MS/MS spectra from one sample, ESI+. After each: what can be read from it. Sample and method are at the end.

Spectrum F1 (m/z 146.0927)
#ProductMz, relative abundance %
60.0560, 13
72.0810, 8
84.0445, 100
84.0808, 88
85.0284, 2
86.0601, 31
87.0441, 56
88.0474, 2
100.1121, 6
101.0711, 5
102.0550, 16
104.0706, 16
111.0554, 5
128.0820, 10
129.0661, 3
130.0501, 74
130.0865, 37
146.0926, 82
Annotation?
Ion C5H12N3O2+, likely [M+H]+ of C5H11N3O2; structure open. Retention time: 18 s.
Annotated peaks: 72.0810 = C4H10N+ loss of CH2N2O2; 84.0445 = C4H6NO+ loss of CH6N2O; 86.0601 = C4H8NO+ loss of CH4N2O; 87.0441 = C4H7O2+ loss of CH5N3; 101.0711 = C4H9N2O+ loss of CH3NO; 102.0550 = C4H8NO2+ loss of CH4N2; 104.0706 = C4H10NO2+ loss of CH2N2; 111.0554 = C5H7N2O+ loss of H2O + NH3; 128.0820 = C5H10N3O+ loss of H2O; 146.0926 = precursor
Structure candidates for C5H11N3O2 [M+H]+, most likely first: 4-guanidinobutanoic acid, NC(N)=NCCCC(=O)O, p=29%; something else, p=71%

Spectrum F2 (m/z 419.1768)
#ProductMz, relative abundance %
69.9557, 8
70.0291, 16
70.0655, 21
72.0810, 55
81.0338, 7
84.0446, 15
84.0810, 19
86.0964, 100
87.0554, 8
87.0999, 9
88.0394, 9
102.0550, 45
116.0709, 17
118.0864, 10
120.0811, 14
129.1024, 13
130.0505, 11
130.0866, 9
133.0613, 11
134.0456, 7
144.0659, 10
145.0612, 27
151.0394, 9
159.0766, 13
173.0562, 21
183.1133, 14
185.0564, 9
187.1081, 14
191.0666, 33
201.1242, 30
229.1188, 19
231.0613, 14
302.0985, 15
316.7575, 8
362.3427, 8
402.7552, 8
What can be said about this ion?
Ion C16H27N4O9+, likely [M+H]+ of C16H26N4O9; structure open. Retention time: 31 s.
Annotated peaks: 70.0291 = C3H4NO+; 70.0655 = C4H8N+; 72.0810 = C4H10N+; 81.0338 = C5H5O+; 84.0446 = C4H6NO+; 84.0810 = C5H10N+; 86.0964 = C5H12N+; 87.0554 = C3H7N2O+; 88.0394 = C3H6NO2+; 102.0550 = C4H8NO2+; 116.0709 = C5H10NO2+; 118.0864 = C5H12NO2+; 120.0811 = C8H10N+; 129.1024 = C6H13N2O+; 130.0505 = C5H8NO3+; 130.0866 = C6H12NO2+; 133.0613 = C4H9N2O3+; 134.0456 = C4H8NO4+; 144.0659 = C6H10NO3+; 145.0612 = C5H9N2O3+; 151.0394 = C8H7O3+; 159.0766 = C6H11N2O3+; 173.0562 = C6H9N2O4+; 183.1133 = C9H15N2O2+; 185.0564 = C7H9N2O4+; 187.1081 = C8H15N2O3+; 191.0666 = C6H11N2O5+; 201.1242 = C9H17N2O3+; 229.1188 = C10H17N2O4+; 231.0613 = C8H11N2O6+; 302.0985 = C11H16N3O7+

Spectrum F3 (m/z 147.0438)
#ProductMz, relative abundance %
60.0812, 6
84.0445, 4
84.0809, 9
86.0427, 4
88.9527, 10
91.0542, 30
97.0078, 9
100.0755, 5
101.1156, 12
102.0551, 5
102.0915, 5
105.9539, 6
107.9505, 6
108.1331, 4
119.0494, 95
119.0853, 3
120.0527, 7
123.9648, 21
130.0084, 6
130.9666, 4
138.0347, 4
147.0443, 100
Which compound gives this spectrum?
Ion formula C9H7O2+; adduct and structure open. Retention time: 166 s.
Annotated peaks: 91.0542 = C7H7+ loss of C2O2; 119.0494 = C8H7O+ loss of CO; 147.0443 = precursor

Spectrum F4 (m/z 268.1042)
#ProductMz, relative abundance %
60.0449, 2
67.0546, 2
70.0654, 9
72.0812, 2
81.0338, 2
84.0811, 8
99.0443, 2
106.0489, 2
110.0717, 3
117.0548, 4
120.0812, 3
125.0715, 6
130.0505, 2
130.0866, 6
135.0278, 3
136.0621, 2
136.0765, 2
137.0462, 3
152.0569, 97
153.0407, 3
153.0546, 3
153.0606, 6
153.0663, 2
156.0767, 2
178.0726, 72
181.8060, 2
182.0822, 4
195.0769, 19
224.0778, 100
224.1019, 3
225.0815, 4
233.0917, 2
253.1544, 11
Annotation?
Ion C10H14N5O4+, likely [M+H]+ of C10H13N5O4; structure open. Retention time: 25 s.
Annotated peaks: 70.0654 = C4H8N+; 84.0811 = C5H10N+; 125.0715 = C6H9N2O+; 130.0866 = C6H12NO2+; 152.0569 = C5H6N5O+; 178.0726 = C7H8N5O+ loss of C3H6O3; 195.0769 = C9H11N2O3+ loss of CH3N3O; 224.0778 = C8H10N5O3+ loss of C2H4O

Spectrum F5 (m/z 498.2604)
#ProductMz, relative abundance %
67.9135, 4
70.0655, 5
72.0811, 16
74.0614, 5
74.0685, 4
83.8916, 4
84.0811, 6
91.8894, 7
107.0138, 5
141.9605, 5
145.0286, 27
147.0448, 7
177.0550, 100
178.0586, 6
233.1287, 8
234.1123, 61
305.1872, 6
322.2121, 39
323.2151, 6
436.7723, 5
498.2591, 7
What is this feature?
Level 3: C27H35N3O6 | [M+H]+ | Di-feruloyl-spermidine or isomer | C(=CC(=O)NCCCCNCCCNC(=O)C=Cc1ccc(O)c(OC)c1)c1ccc(O)c(OC)c1. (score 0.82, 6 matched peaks). Retention time: 171 s.
Annotated peaks: 145.0286 = C9H5O2+; 177.0550 = C10H9O3+; 234.1123 = C13H16NO3+; 305.1872 = C17H25N2O3+; 322.2121 = C17H28N3O3+; 498.2591 = precursor

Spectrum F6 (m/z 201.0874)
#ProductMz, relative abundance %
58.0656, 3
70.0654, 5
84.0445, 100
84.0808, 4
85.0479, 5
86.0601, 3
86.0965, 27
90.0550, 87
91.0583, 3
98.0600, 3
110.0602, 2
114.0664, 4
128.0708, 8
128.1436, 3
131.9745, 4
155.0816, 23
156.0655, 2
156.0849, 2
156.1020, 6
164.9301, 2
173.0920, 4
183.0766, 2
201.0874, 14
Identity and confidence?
Ion formula C8H13N2O4+; adduct and structure open. Likely class: Carboxylic acids and derivatives. Retention time: 22 s.
Annotated peaks: 70.0654 = C4H8N+; 84.0445 = C4H6NO+; 86.0965 = C5H12N+; 90.0550 = C3H8NO2+; 128.0708 = C6H10NO2+ loss of C2H3NO2; 155.0816 = C7H11N2O2+ loss of CH2O2; 201.0874 = precursor

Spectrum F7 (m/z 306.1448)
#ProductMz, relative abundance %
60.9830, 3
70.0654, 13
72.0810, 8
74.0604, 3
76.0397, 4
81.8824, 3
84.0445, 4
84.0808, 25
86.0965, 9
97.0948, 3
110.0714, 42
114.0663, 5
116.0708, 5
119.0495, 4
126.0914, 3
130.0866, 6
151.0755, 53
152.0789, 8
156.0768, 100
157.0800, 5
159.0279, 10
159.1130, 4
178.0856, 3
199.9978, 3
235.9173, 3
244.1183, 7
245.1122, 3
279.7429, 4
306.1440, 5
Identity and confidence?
Ion C15H20N3O4+, likely [M+H]+ of C15H19N3O4; structure open. Likely class: Carboxylic acids and derivatives. Retention time: 29 s.
Annotated peaks: 70.0654 = C4H8N+; 72.0810 = C4H10N+; 84.0445 = C4H6NO+; 84.0808 = C5H10N+; 86.0965 = C5H12N+; 110.0714 = C5H8N3+; 114.0663 = C4H8N3O+; 116.0708 = C5H10NO2+; 119.0495 = C8H7O+; 130.0866 = C6H12NO2+; 151.0755 = C9H11O2+; 156.0768 = C6H10N3O2+; 159.1130 = C7H15N2O2+; 306.1440 = precursor
Structure candidates for C15H19N3O4 [M+H]+, most likely first: COc1cc(C(C)NC(Cc2cnc[nH]2)C(=O)O)ccc1O (in silico), p=16%; something else, p=84%

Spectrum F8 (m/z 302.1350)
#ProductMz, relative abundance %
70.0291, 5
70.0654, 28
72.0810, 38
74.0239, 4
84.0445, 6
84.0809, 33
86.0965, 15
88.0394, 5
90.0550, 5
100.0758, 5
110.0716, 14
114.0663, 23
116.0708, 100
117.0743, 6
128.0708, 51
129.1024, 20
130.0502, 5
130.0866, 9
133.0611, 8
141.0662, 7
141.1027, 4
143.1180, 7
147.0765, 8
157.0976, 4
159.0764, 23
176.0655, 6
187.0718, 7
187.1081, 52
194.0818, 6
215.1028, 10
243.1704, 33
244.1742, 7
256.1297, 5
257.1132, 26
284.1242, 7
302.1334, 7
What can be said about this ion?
Ion C12H20N3O6+, likely [M+H]+ of C12H19N3O6; structure open. Retention time: 23 s.
Annotated peaks: 70.0291 = C3H4NO+; 70.0654 = C4H8N+; 72.0810 = C4H10N+; 74.0239 = C2H4NO2+; 84.0445 = C4H6NO+; 84.0809 = C5H10N+; 86.0965 = C5H12N+; 88.0394 = C3H6NO2+; 90.0550 = C3H8NO2+; 100.0758 = C5H10NO+; 110.0716 = C5H8N3+; 114.0663 = C4H8N3O+; 116.0708 = C5H10NO2+; 128.0708 = C6H10NO2+; 129.1024 = C6H13N2O+; 130.0502 = C5H8NO3+; 130.0866 = C6H12NO2+; 133.0611 = C4H9N2O3+; 141.0662 = C6H9N2O2+; 141.1027 = C7H13N2O+; 143.1180 = C7H15N2O+; 147.0765 = C5H11N2O3+; 157.0976 = C7H13N2O2+; 159.0764 = C6H11N2O3+; 187.0718 = C7H11N2O4+; 187.1081 = C8H15N2O3+; 194.0818 = C10H12NO3+; 215.1028 = C9H15N2O4+ loss of C3H5NO2; 256.1297 = C11H18N3O4+ loss of CH2O2; 257.1132 = C11H17N2O5+ loss of CH3NO; 284.1242 = C12H18N3O5+ loss of H2O; 302.1334 = precursor
Structure candidates for C12H19N3O6 [M+H]+, most likely first: Asp-Ala-Pro, CC(NC(=O)C(N)CC(=O)O)C(=O)N1CCCC1C(=O)O, p=49%; Ala-Asp-Pro, CC(N)C(=O)NC(CC(=O)O)C(=O)N1CCCC1C(=O)O, p=3%; something else, p=48%

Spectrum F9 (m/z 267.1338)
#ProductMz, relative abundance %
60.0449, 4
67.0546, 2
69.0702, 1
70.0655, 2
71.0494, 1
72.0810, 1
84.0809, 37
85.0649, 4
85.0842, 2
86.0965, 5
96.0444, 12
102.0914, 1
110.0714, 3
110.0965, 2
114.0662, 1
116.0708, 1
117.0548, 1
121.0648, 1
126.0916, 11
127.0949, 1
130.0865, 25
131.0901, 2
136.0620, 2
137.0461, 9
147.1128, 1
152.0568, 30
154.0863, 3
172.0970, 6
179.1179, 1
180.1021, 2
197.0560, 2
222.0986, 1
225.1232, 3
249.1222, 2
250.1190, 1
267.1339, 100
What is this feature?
Ion formula C13H19N2O4+; adduct and structure open. Likely class: Carboxylic acids and derivatives. Retention time: 21 s.
Annotated peaks: 60.0449 = C2H6NO+; 67.0546 = C5H7+; 70.0655 = C4H8N+; 84.0809 = C5H10N+; 85.0649 = C5H9O+; 86.0965 = C5H12N+; 96.0444 = C5H6NO+; 110.0965 = C7H12N+; 126.0916 = C7H12NO+; 130.0865 = C6H12NO2+; 154.0863 = C8H12NO2+; 172.0970 = C8H14NO3+ loss of C5H5NO; 180.1021 = C10H14NO2+ loss of C3H5NO2; 197.0560 = C8H9N2O4+ loss of C5H10; 225.1232 = C11H17N2O3+ loss of C2H2O; 267.1339 = precursor
Structure candidates for C13H18N2O4 [M+H]+, most likely first: CC(=O)NC(CCCCn1ccc(=O)cc1)C(=O)O (in silico), p=12%; CC(=O)NC(CCCC[n+]1cccc(O)c1)C(=O)[O-] (in silico), p=3%; something else, p=85%

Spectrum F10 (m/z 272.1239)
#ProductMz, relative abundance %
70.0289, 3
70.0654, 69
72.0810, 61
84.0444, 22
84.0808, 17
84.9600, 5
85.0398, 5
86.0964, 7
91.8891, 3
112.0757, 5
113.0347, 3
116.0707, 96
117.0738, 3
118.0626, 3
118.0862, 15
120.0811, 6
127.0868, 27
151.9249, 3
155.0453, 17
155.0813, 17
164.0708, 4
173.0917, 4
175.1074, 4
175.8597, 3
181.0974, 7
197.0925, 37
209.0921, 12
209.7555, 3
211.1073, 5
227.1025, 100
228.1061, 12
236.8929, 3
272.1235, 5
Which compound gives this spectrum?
Ion formula C11H18N3O5+; adduct and structure open. Retention time: 32 s.
Annotated peaks: 70.0654 = C4H8N+; 72.0810 = C4H10N+; 84.0444 = C4H6NO+; 84.0808 = C5H10N+; 85.0398 = C3H5N2O+; 86.0964 = C5H12N+; 112.0757 = C6H10NO+; 116.0707 = C5H10NO2+; 118.0862 = C5H12NO2+; 120.0811 = C8H10N+; 127.0868 = C6H11N2O+; 155.0453 = C6H7N2O3+; 155.0813 = C7H11N2O2+; 181.0974 = C9H13N2O2+ loss of C2H5NO3; 197.0925 = C9H13N2O3+ loss of C2H5NO2; 209.0921 = C10H13N2O3+ loss of CH5NO2; 211.1073 = C10H15N2O3+ loss of CH3NO2; 227.1025 = C10H15N2O4+ loss of CH3NO; 272.1235 = precursor

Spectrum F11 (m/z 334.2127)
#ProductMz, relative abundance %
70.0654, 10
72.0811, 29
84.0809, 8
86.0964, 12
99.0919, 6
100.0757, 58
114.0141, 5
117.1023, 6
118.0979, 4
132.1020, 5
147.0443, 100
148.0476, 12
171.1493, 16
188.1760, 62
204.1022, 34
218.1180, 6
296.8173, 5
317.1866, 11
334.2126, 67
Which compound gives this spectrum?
Ion formula C18H28N3O3+; adduct and structure open. Retention time: 129 s.
Annotated peaks: 70.0654 = C4H8N+; 72.0811 = C4H10N+; 84.0809 = C5H10N+; 86.0964 = C5H12N+; 99.0919 = C5H11N2+; 100.0757 = C5H10NO+; 117.1023 = C5H13N2O+; 118.0979 = C4H12N3O+; 132.1020 = C6H14NO2+; 147.0443 = C9H7O2+; 171.1493 = C9H19N2O+; 188.1760 = C9H22N3O+; 204.1022 = C12H14NO2+; 218.1180 = C13H16NO2+; 317.1866 = C18H25N2O3+ loss of NH3; 334.2126 = precursor

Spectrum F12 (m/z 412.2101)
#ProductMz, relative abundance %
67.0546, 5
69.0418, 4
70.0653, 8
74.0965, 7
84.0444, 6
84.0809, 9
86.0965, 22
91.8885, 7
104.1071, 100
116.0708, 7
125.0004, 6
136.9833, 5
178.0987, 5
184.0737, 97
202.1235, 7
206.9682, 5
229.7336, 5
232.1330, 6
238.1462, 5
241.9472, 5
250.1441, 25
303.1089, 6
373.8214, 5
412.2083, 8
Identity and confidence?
Ion C17H35NO8P+, likely [M+H]+ of C17H34NO8P; structure open. Retention time: 155 s.
Annotated peaks: 67.0546 = C5H7+; 70.0653 = C4H8N+; 74.0965 = C4H12N+; 84.0444 = C4H6NO+; 84.0809 = C5H10N+; 86.0965 = C5H12N+; 104.1071 = C5H14NO+; 116.0708 = C5H10NO2+; 125.0004 = C2H6O4P+; 184.0737 = C5H15NO4P+; 202.1235 = C13H16NO+; 206.9682 = C5H4O7P+; 232.1330 = C14H18NO2+; 250.1441 = C14H20NO3+; 412.2083 = precursor

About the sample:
Organism or sample type: Mus musculus
Acquired on: Q Exactive
Preparation in this study: Feces (50 mg) homogenized in PBS, extracted with 70% methanol overnight at 4 C, supernatant dried under nitrogen; analysed by LC-MS/MS on a Q Exactive.
Run details: material: feces; treatment: mono-colonized with Bifidobacterium adolescentis
Data set: Mono-Colonized GF Reporter Mice
